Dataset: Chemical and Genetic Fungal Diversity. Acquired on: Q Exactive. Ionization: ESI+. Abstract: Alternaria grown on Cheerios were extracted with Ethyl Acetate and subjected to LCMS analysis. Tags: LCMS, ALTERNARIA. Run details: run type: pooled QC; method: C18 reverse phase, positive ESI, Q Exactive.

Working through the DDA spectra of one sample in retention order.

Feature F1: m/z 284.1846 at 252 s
(86.0599 m/z, 1.00) [C4H8NO+]
(90.0548 m/z, 0.29) [C3H8NO2+]
(97.1010 m/z, 0.44) [C7H13+]
(125.0959 m/z, 0.60) [C8H13O+]
(139.1115 m/z, 0.16) [C9H15O+]
(167.1427 m/z, 0.82) [C11H19O+]
(177.0880 m/z, 0.28)
(195.1376 m/z, 0.16) [C12H19O2+]
(255.1700 m/z, 0.20)
(284.1878 m/z, 0.27) [C15H26NO4+ precursor]
Interpretation: Ion formula probably C15H26NO4+.

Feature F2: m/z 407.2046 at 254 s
(153.0544 m/z, 1.00) [C8H9O3+]
(219.1376 m/z, 0.11) [C14H19O2+]
(255.1373 m/z, 0.10) [C17H19O2+]
(273.1482 m/z, 0.16) [C17H21O3+]
(293.1103 m/z, 0.09)
(357.1301 m/z, 0.14)
(375.1406 m/z, 0.32)
(389.1543 m/z, 0.10)
(389.1953 m/z, 0.12) [C22H29O6+]
(407.2047 m/z, 0.70) [C22H31O7+ precursor]
Interpretation: Ion C22H31O7+, likely [M+H]+ of C22H30O7; structure open.

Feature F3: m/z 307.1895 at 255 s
(85.0646 m/z, 0.21) [C5H9O+]
(93.0697 m/z, 0.17) [C7H9+]
(109.0646 m/z, 0.69) [C7H9O+]
(119.0853 m/z, 0.16) [C9H11+]
(121.0645 m/z, 0.16) [C8H9O+]
(133.1009 m/z, 0.16) [C10H13+]
(137.0594 m/z, 1.00) [C8H9O2+]
(161.0957 m/z, 0.36) [C11H13O+]
(289.1790 m/z, 0.17) [C18H25O3+]
(307.1898 m/z, 0.49) [C18H27O4+ precursor]
Interpretation: Composition C18H27O4+; not identified further.

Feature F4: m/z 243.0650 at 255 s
(156.0565 m/z, 0.02)
(159.0800 m/z, 0.03) [C11H11O+]
(169.0644 m/z, 0.02) [C12H9O+]
(172.0515 m/z, 0.02)
(183.0437 m/z, 0.04) [C12H7O2+]
(184.0515 m/z, 0.08) [C12H8O2+•]
(187.0750 m/z, 0.25) [C12H11O2+]
(200.0465 m/z, 0.03) [C12H8O3+•]
(215.0697 m/z, 0.20) [C13H11O3+]
(243.0646 m/z, 1.00) [C14H11O4+ precursor]
Interpretation: Composition C14H11O4+; not identified further. May be an in-source fragment.

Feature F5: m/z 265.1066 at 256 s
(83.0490 m/z, 0.12) [C5H7O+]
(135.0438 m/z, 0.06) [C8H7O2+]
(139.0387 m/z, 0.49) [C7H7O3+]
(177.0906 m/z, 0.05) [C11H13O2+]
(188.0827 m/z, 0.04)
(203.1062 m/z, 1.00) [C13H15O2+]
(204.1096 m/z, 0.07)
(219.1011 m/z, 0.04)
(247.0959 m/z, 0.14) [C14H15O4+]
(265.1068 m/z, 0.06) [C14H17O5+ precursor]
Interpretation: Composition C14H17O5+; not identified further.

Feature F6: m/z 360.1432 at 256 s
(145.1009 m/z, 0.13) [C11H13+]
(226.1070 m/z, 0.16) [C11H16NO4+]
(231.0646 m/z, 0.12) [C13H11O4+]
(235.0597 m/z, 0.10) [C12H11O5+]
(247.0596 m/z, 0.19) [C13H11O5+]
(257.0440 m/z, 0.55) [C14H9O5+]
(272.0793 m/z, 0.08)
(275.0546 m/z, 0.31) [C14H11O6+]
(342.1335 m/z, 0.19) [C19H20NO5+]
(360.1435 m/z, 1.00) [C19H22NO6+ precursor]
Interpretation: Ion C19H22NO6+, likely [M+H]+ of C19H21NO6; structure open.

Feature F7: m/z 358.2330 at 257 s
(83.0854 m/z, 0.31) [C6H11+]
(111.0802 m/z, 0.25) [C7H11O+]
(140.0704 m/z, 0.25) [C7H10NO2+]
(141.0654 m/z, 0.14) [C6H9N2O2+]
(142.0861 m/z, 0.20) [C7H12NO2+]
(145.1010 m/z, 0.17) [C11H13+]
(252.1590 m/z, 1.00) [C14H22NO3+]
(257.1127 m/z, 0.31) [C11H17N2O5+]
(272.0797 m/z, 0.23)
(341.2074 m/z, 0.31) [C17H29N2O5+]
Interpretation: Composition C17H32N3O5+; not identified further.

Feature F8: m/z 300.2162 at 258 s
(69.0698 m/z, 0.27) [C5H9+]
(85.0646 m/z, 0.56) [C5H9O+]
(86.0599 m/z, 0.48) [C4H8NO+]
(95.0853 m/z, 0.64) [C7H11+]
(109.1010 m/z, 0.38) [C8H13+]
(123.1165 m/z, 0.30) [C9H15+]
(151.1478 m/z, 1.00) [C11H19+]
(179.1427 m/z, 0.45) [C12H19O+]
(282.2057 m/z, 0.50) [C16H28NO3+]
(300.2162 m/z, 0.50) [C16H30NO4+ precursor]
Interpretation: Composition C16H30NO4+; not identified further.

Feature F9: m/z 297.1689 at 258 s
(97.1010 m/z, 0.33) [C7H13+]
(155.0700 m/z, 0.51) [C8H11O3+]
(173.0958 m/z, 0.69)
(173.1320 m/z, 0.33) [C13H17+]
(187.1478 m/z, 0.25) [C14H19+]
(215.1426 m/z, 0.50) [C15H19O+]
(233.1531 m/z, 0.95) [C15H21O2+]
(243.1375 m/z, 0.66) [C16H19O2+]
(251.1635 m/z, 1.00) [C15H23O3+]
(261.1479 m/z, 0.61) [C16H21O3+]
Interpretation: Composition C16H25O5+; not identified further.

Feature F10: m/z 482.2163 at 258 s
(121.0646 m/z, 0.20) [C8H9O+]
(123.0438 m/z, 0.16) [C7H7O2+]
(179.0699 m/z, 0.13) [C10H11O3+]
(217.1219 m/z, 0.11) [C14H17O2+]
(233.1167 m/z, 0.20) [C14H17O3+]
(276.0861 m/z, 0.25) [C14H14NO5+]
(302.1017 m/z, 0.10) [C16H16NO5+]
(422.1586 m/z, 0.15) [C24H24NO6+]
(464.2053 m/z, 0.36) [C27H30NO6+]
(482.2150 m/z, 1.00) [C27H32NO7+ precursor]
Interpretation: Ion formula probably C27H32NO7+.

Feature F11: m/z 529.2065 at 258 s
(83.0490 m/z, 0.05) [C5H7O+]
(139.0387 m/z, 0.34) [C7H7O3+]
(191.1062 m/z, 0.04)
(203.1063 m/z, 0.36) [C13H15O2+]
(247.0959 m/z, 0.21) [C14H15O4+]
(265.1065 m/z, 1.00) [C14H17O5+]
(266.1097 m/z, 0.06)
(291.1123 m/z, 0.07)
(403.2081 m/z, 0.11)
(511.1972 m/z, 0.05) [C28H31O9+]
Interpretation: Composition C28H33O10+; not identified further.

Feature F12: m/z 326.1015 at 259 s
(86.0963 m/z, 0.21)
(91.0541 m/z, 0.12) [C7H7+]
(117.0696 m/z, 0.06) [C9H9+]
(145.0645 m/z, 0.08) [C10H9O+]
(150.0911 m/z, 0.07)
(173.0594 m/z, 1.00) [C11H9O2+]
(174.0628 m/z, 0.05)
(233.1645 m/z, 0.07)
(256.0727 m/z, 0.03)
(291.0413 m/z, 0.12)
Interpretation: Composition C18H16NO5+; not identified further. Class: Benzene and substituted derivatives.

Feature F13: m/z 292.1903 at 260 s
(95.0854 m/z, 0.04) [C7H11+]
(97.1010 m/z, 0.06) [C7H13+]
(154.0496 m/z, 0.51) [C7H8NO3+]
(168.0652 m/z, 0.14) [C8H10NO3+]
(196.0966 m/z, 0.14) [C10H14NO3+]
(222.1121 m/z, 0.09) [C12H16NO3+]
(229.0855 m/z, 0.06)
(257.0804 m/z, 0.28)
(275.0910 m/z, 0.10)
(292.1902 m/z, 1.00) [C17H26NO3+ precursor]
Interpretation: Ion C17H26NO3+, likely [M+H]+ of C17H25NO3; structure open.

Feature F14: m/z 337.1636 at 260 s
(87.0439 m/z, 0.73) [C4H7O2+]
(119.0854 m/z, 0.55) [C9H11+]
(133.1010 m/z, 0.44) [C10H13+]
(161.0958 m/z, 1.00) [C11H13O+]
(177.1271 m/z, 0.73) [C12H17O+]
(179.1063 m/z, 0.82) [C11H15O2+]
(240.9664 m/z, 0.41)
(255.1375 m/z, 0.37) [C17H19O2+]
(301.1429 m/z, 0.48) [C18H21O4+]
(319.1533 m/z, 0.79) [C18H23O5+]
Interpretation: Ion C18H25O6+, likely [M+H]+ of C18H24O6; structure open.
Chance of each structure for C18H24O6 [M+H]+: Dihydrotetrodecamycin, CC1OC(=O)C2=C1OC1C(O)C3(O)CCCCC3C(C)(C2=O)C1C (0.05); CC(CCC(=O)O)C1=CCC2(C)OC3=C(CC12)C(=O)C(O)CC3O (in silico) (0.03); something else (0.92)

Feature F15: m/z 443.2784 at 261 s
(123.0802 m/z, 0.07) [C8H11O+]
(217.1583 m/z, 0.09) [C15H21O+]
(311.1999 m/z, 0.30) [C21H27O2+]
(339.1946 m/z, 0.07) [C22H27O3+]
(389.2468 m/z, 0.16) [C27H33O2+]
(407.2571 m/z, 1.00) [C27H35O3+]
(408.2605 m/z, 0.19)
(425.2676 m/z, 0.39) [C27H37O4+]
(426.2719 m/z, 0.07)
(443.2782 m/z, 0.38) [C27H39O5+ precursor]
Interpretation: Composition C27H39O5+; not identified further.

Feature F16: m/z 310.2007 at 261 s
(97.1010 m/z, 0.06) [C7H13+]
(123.0802 m/z, 0.03)
(154.0496 m/z, 0.50) [C7H8NO3+]
(168.0653 m/z, 0.13) [C8H10NO3+]
(196.0966 m/z, 0.14) [C10H14NO3+]
(222.1121 m/z, 0.09) [C12H16NO3+]
(292.1902 m/z, 1.00) [C17H26NO3+]
(293.1919 m/z, 0.10)
(310.1994 m/z, 0.03) [C17H28NO4+ precursor]
Interpretation: Ion C17H28NO4+, likely [M+H]+ of C17H27NO4; structure open.
Chance of each structure for C17H27NO4 [M+H]+: COn1ccc(O)c(C2C(C)CC(C)CC(C)(O)C2C)c1=O (0.49); CCC1C(c2c(O)ccn(O)c2=O)C(C)CC(C)CC1(C)O (in silico) (0.03); something else (0.48)

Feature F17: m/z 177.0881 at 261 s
(55.0293 m/z, 0.02) [C2H3N2+]
(69.0447 m/z, 0.18) [C3H5N2+]
(82.0398 m/z, 0.02) [C3H4N3+]
(96.0554 m/z, 0.12) [C4H6N3+]
(121.0507 m/z, 0.01) [C5H5N4+]
(123.0663 m/z, 0.04) [C5H7N4+]
(136.0615 m/z, 0.01) [C5H6N5+]
(148.0615 m/z, 0.03) [C6H6N5+]
(150.0771 m/z, 0.02) [C6H8N5+]
(177.0880 m/z, 1.00) [C7H9N6+ precursor]
Interpretation: Composition C7H9N6+; not identified further.

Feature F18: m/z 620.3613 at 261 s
(86.0963 m/z, 0.08) [C5H12N+]
(184.1330 m/z, 0.04) [C10H18NO2+]
(212.1277 m/z, 0.06) [C11H18NO3+]
(319.1985 m/z, 0.05) [C16H28N2NaO3+]
(365.2031 m/z, 0.03)
(378.2354 m/z, 0.20)
(460.2772 m/z, 0.04)
(506.2937 m/z, 0.04) [C23H41N5NaO6+]
(545.3301 m/z, 0.09) [C27H46N4NaO6+]
(620.3610 m/z, 1.00) [C29H51N5NaO8+ precursor]
Interpretation: Ion C29H51N5NaO8+, likely [M+Na]+ of C29H51N5O8; structure open. Class: Carboxylic acids and derivatives.

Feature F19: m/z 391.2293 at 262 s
(177.0880 m/z, 1.00) [C7H9N6+]
(178.0921 m/z, 0.04)
(207.0985 m/z, 0.85) [C8H11N6O+]
(208.1018 m/z, 0.04)
(253.1402 m/z, 0.04)
(283.1508 m/z, 0.37)
Interpretation: Putatively Hexa(methoxymethyl)melamine (C15H30N6O6, [M+H]+): COCN(COC)c1nc(N(COC)COC)nc(N(COC)COC)n1. Belongs to Organic nitrogen compounds / Organonitrogen compounds.

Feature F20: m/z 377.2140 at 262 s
(163.0723 m/z, 0.39) [C6H7N6+]
(177.0879 m/z, 1.00) [C7H9N6+]
(178.0921 m/z, 0.03)
(207.0984 m/z, 0.99) [C8H11N6O+]
(208.1018 m/z, 0.05)
(239.1245 m/z, 0.13)
(253.1403 m/z, 0.05)
(269.1351 m/z, 0.20)
(283.1507 m/z, 0.32) [C11H19N6O3+]
Interpretation: [M+H]+ of C14H28N6O6; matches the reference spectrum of COCN(CO)c1nc(N(COC)COC)nc(N(COC)COC)n1. A positional isomer or stereoisomer could give the same spectrum.

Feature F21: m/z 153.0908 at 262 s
(79.0541 m/z, 0.14) [C6H7+]
(93.0697 m/z, 0.19) [C7H9+]
(107.0854 m/z, 0.25) [C8H11+]
(110.0599 m/z, 0.18)
(111.0439 m/z, 0.30) [C6H7O2+]
(111.0802 m/z, 0.40) [C7H11O+]
(115.0387 m/z, 0.16)
(125.0959 m/z, 0.24) [C8H13O+]
(135.0802 m/z, 0.42) [C9H11O+]
(153.0907 m/z, 1.00) [C9H13O2+ precursor]
Interpretation: Composition C9H13O2+; not identified further. May be an in-source fragment.

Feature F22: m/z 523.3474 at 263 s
(58.0653 m/z, 0.06) [C3H8N+]
(70.0651 m/z, 0.23) [C4H8N+]
(86.0963 m/z, 1.00) [C5H12N+]
(100.1119 m/z, 0.07) [C6H14N+]
(168.1016 m/z, 0.42) [C9H14NO2+]
(184.1329 m/z, 0.47) [C10H18NO2+]
(212.1277 m/z, 0.90) [C11H18NO3+]
(325.2114 m/z, 0.11) [C17H29N2O4+]
(438.2951 m/z, 0.35) [C23H40N3O5+]
(523.3490 m/z, 0.35) [C27H47N4O6+ precursor]
Interpretation: Ion C27H47N4O6+, likely [M+H]+ of C27H46N4O6; structure open. Class: Peptidomimetics.

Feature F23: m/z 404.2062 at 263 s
(72.0807 m/z, 0.09) [C4H10N+]
(134.0962 m/z, 0.12) [C9H12N+]
(198.0758 m/z, 0.26) [C9H12NO4+]
(220.0601 m/z, 0.18) [C11H10NO4+]
(233.1169 m/z, 0.15) [C14H17O3+]
(236.0890 m/z, 0.18)
(344.1483 m/z, 0.18) [C19H22NO5+]
(363.0718 m/z, 0.15)
(386.1957 m/z, 0.39) [C22H28NO5+]
(404.2068 m/z, 1.00) [C22H30NO6+ precursor]
Interpretation: Ion C22H30NO6+, likely [M+H]+ of C22H29NO6; structure open.

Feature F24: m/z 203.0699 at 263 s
(115.0540 m/z, 0.09) [C9H7+]
(143.0490 m/z, 0.12) [C10H7O+]
(144.0805 m/z, 0.05)
(147.0802 m/z, 0.04) [C10H11O+]
(160.0515 m/z, 0.08) [C10H8O2+•]
(161.0595 m/z, 0.06) [C10H9O2+]
(171.0437 m/z, 0.14) [C11H7O2+]
(175.0750 m/z, 0.09) [C11H11O2+]
(188.0466 m/z, 0.07) [C11H8O3+•]
(203.0700 m/z, 1.00) [C12H11O3+ precursor]
Interpretation: Composition C12H11O3+; not identified further.

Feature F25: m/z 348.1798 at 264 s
(81.0698 m/z, 0.10) [C6H9+]
(109.1010 m/z, 0.13) [C8H13+]
(165.0544 m/z, 0.26) [C9H9O3+]
(182.0445 m/z, 0.39) [C8H8NO4+]
(287.1637 m/z, 1.00) [C18H23O3+]
(288.1674 m/z, 0.11)
(303.0646 m/z, 0.16)
(329.2110 m/z, 0.10)
(330.1701 m/z, 0.32) [C19H24NO4+]
(348.1806 m/z, 0.29) [C19H26NO5+ precursor]
Interpretation: Ion C19H26NO5+, likely [M+H]+ of C19H25NO5; structure open.
Chance of each structure for C19H25NO5 [M+H]+: CC1C=CC2CCCCC2C1c1cc(ONCCO)c(C=O)c(=O)o1 (0.05); Nigrosporapyrone B, CC1C=CC2C(O)CCCC2C1c1cc(NCCO)c(C=O)c(=O)o1 (0.04); Nigrosporapyrone C, CC1C=CC2CC(O)CCC2C1c1cc(NCCO)c(C=O)c(=O)o1 (0.03); something else (0.88)

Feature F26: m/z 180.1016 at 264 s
(95.0490 m/z, 0.06) [C6H7O+]
(134.0962 m/z, 1.00) [C9H12N+]
(135.0996 m/z, 0.06)
(139.0387 m/z, 0.07)
(180.1016 m/z, 0.24) [C10H14NO2+ precursor]
Interpretation: Composition C10H14NO2+; not identified further. Class: Carboxylic acids and derivatives. May be an in-source fragment.

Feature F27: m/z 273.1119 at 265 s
(81.0697 m/z, 0.93) [C6H9+]
(105.0697 m/z, 0.18) [C8H9+]
(177.0543 m/z, 0.71) [C10H9O3+]
(189.0543 m/z, 0.44) [C11H9O3+]
(193.0492 m/z, 1.00) [C10H9O4+]
(205.0492 m/z, 0.69) [C11H9O4+]
(227.1061 m/z, 0.16) [C15H15O2+]
(245.1167 m/z, 0.29) [C15H17O3+]
(255.1012 m/z, 0.15) [C16H15O3+]
(273.1117 m/z, 0.64) [C16H17O4+ precursor]
Interpretation: Composition C16H17O4+; not identified further.

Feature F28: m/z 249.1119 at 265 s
(83.0490 m/z, 0.44) [C5H7O+]
(109.1010 m/z, 0.28) [C8H13+]
(139.0387 m/z, 1.00) [C7H7O3+]
(161.0957 m/z, 0.17) [C11H13O+]
(189.0907 m/z, 0.16) [C12H13O2+]
(203.1063 m/z, 0.30) [C13H15O2+]
(205.1219 m/z, 0.30) [C13H17O2+]
(221.1167 m/z, 0.25) [C13H17O3+]
(231.1010 m/z, 0.28) [C14H15O3+]
(249.1115 m/z, 0.92) [C14H17O4+ precursor]
Interpretation: Composition C14H17O4+; not identified further.

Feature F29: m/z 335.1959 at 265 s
(86.0962 m/z, 0.17) [C5H12N+]
(128.1068 m/z, 0.17) [C7H14NO+]
(134.0962 m/z, 0.89) [C9H12N+]
(135.0996 m/z, 0.04)
(156.1017 m/z, 0.04)
(180.1015 m/z, 1.00) [C10H14NO2+]
(181.1050 m/z, 0.06)
Interpretation: Ion C18H27N2O4+, likely [M+H]+ of C18H26N2O4; structure open. Class: Carboxylic acids and derivatives.
Chance of each structure for C18H26N2O4 [M+H]+: Simplicilliumtide H, CCC(C)C(NC(C)=O)C(=O)N(C)C(Cc1ccccc1)C(=O)O (0.24); CC(=O)NC(CC(C)C)C(=O)N(C)C(Cc1ccccc1)C(=O)O (in silico) (0.06); something else (0.70)

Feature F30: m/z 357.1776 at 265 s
(196.0941 m/z, 1.00) [C8H15NNaO3+]
(197.0975 m/z, 0.05)
(202.0834 m/z, 0.12) [C10H13NNaO2+]
(357.1773 m/z, 0.20) [C18H26N2NaO4+ precursor]
Interpretation: Ion C18H26N2NaO4+, likely [M+Na]+ of C18H26N2O4; structure open. Class: Carboxylic acids and derivatives.
Chance of each structure for C18H26N2O4 [M+Na]+: Simplicilliumtide H, CCC(C)C(NC(C)=O)C(=O)N(C)C(Cc1ccccc1)C(=O)O (0.28); CC(=O)NC(CC(C)C)C(=O)N(C)C(Cc1ccccc1)C(=O)O (in silico) (0.10); CC(NC(=O)C(C)(C)C)C(=O)N(C)C(Cc1ccccc1)C(=O)O (0.06); something else (0.56)

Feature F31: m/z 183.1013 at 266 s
(111.0438 m/z, 0.07) [C6H7O2+]
(123.0437 m/z, 0.10) [C7H7O2+]
(123.0801 m/z, 0.03) [C8H11O+]
(125.0594 m/z, 0.14) [C7H9O2+]
(139.0751 m/z, 0.20) [C8H11O2+]
(141.0542 m/z, 0.08) [C7H9O3+]
(165.0906 m/z, 0.09) [C10H13O2+]
(166.0853 m/z, 0.05)
(167.0699 m/z, 0.11) [C9H11O3+]
(183.1012 m/z, 1.00) [C10H15O3+ precursor]
Interpretation: Ion C10H15O3+, likely [M+H]+ of C10H14O3; structure open.

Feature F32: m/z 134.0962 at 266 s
(79.0541 m/z, 0.21) [C6H7+]
(93.0697 m/z, 0.03) [C7H9+]
(95.0489 m/z, 0.03)
(105.0697 m/z, 0.09) [C8H9+]
(106.0649 m/z, 0.03) [C7H8N+]
(107.0490 m/z, 0.15)
(107.0853 m/z, 0.03) [C8H11+]
(119.0727 m/z, 0.15) [C8H9N+•]
(125.0594 m/z, 0.03)
(134.0961 m/z, 1.00) [C9H12N+ precursor]
Interpretation: Composition C9H12N+; not identified further. May be an in-source fragment. Possibly an in-source product of F26.

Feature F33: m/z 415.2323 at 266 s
(58.0653 m/z, 1.00) [C3H8N+]
(171.1488 m/z, 0.23) [C9H19N2O+]
(189.1019 m/z, 0.15) [C11H13N2O+]
(199.1438 m/z, 0.16) [C10H19N2O2+]
(217.0968 m/z, 0.16) [C12H13N2O2+]
(238.1545 m/z, 0.17) [C12H20N3O2+]
(256.1803 m/z, 0.22) [C16H22N3+]
(302.1494 m/z, 0.17) [C16H20N3O3+]
(312.1700 m/z, 0.55) [C18H22N3O2+]
(415.2273 m/z, 0.20)
Interpretation: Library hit: Tentoxin; C22H30N4O4; [M+H]+; c1ccc(C=C2C(=O)NCC(=O)N(C)C(C)C(=O)NC(CC(C)C)C(=O)N2C)cc1. Stereochemistry is not determined. Compound class: Carboxylic acids and derivatives.

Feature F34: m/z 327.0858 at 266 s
(107.0853 m/z, 0.02)
(121.1009 m/z, 0.03)
(149.1322 m/z, 0.22)
(150.1355 m/z, 0.04)
(173.0592 m/z, 0.02) [C11H9O2+]
(195.1376 m/z, 0.06)
(281.0803 m/z, 0.43) [C17H13O4+]
(282.0835 m/z, 0.05)
(312.0621 m/z, 0.13) [C17H12O6+•]
(327.0854 m/z, 1.00) [C18H15O6+ precursor]
Interpretation: Ion C18H15O6+, likely [M+H]+ of C18H14O6; structure open.

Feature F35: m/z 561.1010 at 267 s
(191.0700 m/z, 0.18) [C11H11O3+]
(273.0392 m/z, 0.36) [C14H9O6+]
(285.0386 m/z, 0.38) [C15H9O6+]
(325.0334 m/z, 0.36) [C17H9O7+]
(453.0957 m/z, 0.18) [C27H17O7+]
(469.0909 m/z, 0.31) [C27H17O8+]
(497.0853 m/z, 0.28) [C28H17O9+]
(515.0961 m/z, 0.82) [C28H19O10+]
(543.0898 m/z, 0.22) [C29H19O11+]
(561.1010 m/z, 1.00) [C29H21O12+ precursor]
Interpretation: Composition C29H21O12+; not identified further.

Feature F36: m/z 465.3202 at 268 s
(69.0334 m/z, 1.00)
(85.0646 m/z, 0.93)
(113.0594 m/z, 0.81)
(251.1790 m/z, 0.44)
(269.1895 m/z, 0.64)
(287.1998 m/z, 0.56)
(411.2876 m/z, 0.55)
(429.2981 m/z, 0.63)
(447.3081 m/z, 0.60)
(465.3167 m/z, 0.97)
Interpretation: No annotation.

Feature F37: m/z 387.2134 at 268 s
(163.0361 m/z, 0.03) [C7H8NaO3+]
(247.1662 m/z, 0.68) [C14H24NaO2+]
(248.1696 m/z, 0.06)
(387.2130 m/z, 1.00) [C21H32NaO5+ precursor]
Interpretation: Ion C21H32NaO5+, likely [M+Na]+ of C21H32O5; structure open.
Chance of each structure for C21H32O5 [M+Na]+: Talarolutin B, CC1CC(=O)C2=C(O1)OC1(C)CCC3C(C)(C)C(O)CC(O)C3(C)C1C2 (0.22); Tricycloalternarene 6a, CC(CCC(O)C(C)(C)O)C1=CCC2(C)OC3=C(CC12)C(=O)CCC3O (0.11); Tricycloalternarene E, CC(CO)CCCC(C)C1=CCC2(C)OC3=C(CC12O)C(=O)C(O)CC3 (0.11); Tricycloalternarene 6b, CC(CCC(O)C(C)(C)O)C1=CCC2(C)OC3=C(CC12)C(=O)C(O)CC3 (0.08); something else (0.48)

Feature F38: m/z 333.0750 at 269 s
(263.0698 m/z, 0.01) [C17H11O3+]
(273.0536 m/z, 0.03)
(287.0699 m/z, 0.02) [C19H11O3+]
(289.0487 m/z, 0.19)
(290.0517 m/z, 0.02)
(291.0643 m/z, 0.02) [C18H11O4+]
(304.0718 m/z, 0.03) [C19H12O4+•]
(305.0797 m/z, 0.12) [C19H13O4+]
(315.0642 m/z, 0.03) [C20H11O4+]
(333.0747 m/z, 1.00) [C20H13O5+ precursor]
Interpretation: Composition C20H13O5+; not identified further.
